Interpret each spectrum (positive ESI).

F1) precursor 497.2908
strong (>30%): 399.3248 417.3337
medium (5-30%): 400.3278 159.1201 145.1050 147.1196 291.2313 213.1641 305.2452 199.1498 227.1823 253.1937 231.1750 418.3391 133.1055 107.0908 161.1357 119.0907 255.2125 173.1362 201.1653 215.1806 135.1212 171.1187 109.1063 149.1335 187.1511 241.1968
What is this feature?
Neutral losses: O3S (sulfur trioxide) to 417.3337. [M+H-2H2O]+, C27H48O8S, CC(CCCC(CO)COS(=O)(=O)O)C1CCC2C3C(O)CC4CC(O)CCC4(C)C3CC(O)C12C, CARP toxin [level 2]. RT 289 s.

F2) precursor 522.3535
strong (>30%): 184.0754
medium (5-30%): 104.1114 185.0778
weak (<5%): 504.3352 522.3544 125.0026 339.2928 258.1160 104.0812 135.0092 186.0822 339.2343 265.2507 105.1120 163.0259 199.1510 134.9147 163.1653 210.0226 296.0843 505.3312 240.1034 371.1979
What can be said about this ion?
Composition C26H53NO7P+; not identified further. RT 363 s.

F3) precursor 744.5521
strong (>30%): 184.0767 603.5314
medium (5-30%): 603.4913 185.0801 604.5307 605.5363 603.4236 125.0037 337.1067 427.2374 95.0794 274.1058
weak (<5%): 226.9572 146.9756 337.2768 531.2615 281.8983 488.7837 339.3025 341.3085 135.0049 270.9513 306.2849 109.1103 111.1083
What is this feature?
Fragment formulas: 604.5307 C38H70NO4+, 603.4913 C38H68O3P+, 339.3025 C25H39+, 184.0767 C12H10NO+. Composition C41H79NO8P+; not identified further. RT 443 s.

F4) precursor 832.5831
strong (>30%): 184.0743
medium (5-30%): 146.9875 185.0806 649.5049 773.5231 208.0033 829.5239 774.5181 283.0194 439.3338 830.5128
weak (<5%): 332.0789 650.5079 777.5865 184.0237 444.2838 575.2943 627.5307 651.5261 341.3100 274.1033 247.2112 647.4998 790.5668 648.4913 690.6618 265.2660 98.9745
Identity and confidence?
Lipid: PC 40:7 (C48H82NO8P, [M+H]+). Only the total of carbons and double bonds is known. RT 483 s.

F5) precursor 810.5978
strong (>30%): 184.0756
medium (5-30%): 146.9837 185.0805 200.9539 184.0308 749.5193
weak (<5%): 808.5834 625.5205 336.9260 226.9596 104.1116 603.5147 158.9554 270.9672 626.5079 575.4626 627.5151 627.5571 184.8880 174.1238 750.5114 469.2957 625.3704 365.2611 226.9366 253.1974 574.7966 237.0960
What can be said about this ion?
Peaks explained: 184.0756 C12H10NO+, 146.9837 C4H4O4P+. Lipid PC 38:4 (C46H84NO8P, [M+H]+); chains and positions are not fixed. RT 530 s.

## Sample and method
Source given for the study: animalia
Instrument: maXis
Preparation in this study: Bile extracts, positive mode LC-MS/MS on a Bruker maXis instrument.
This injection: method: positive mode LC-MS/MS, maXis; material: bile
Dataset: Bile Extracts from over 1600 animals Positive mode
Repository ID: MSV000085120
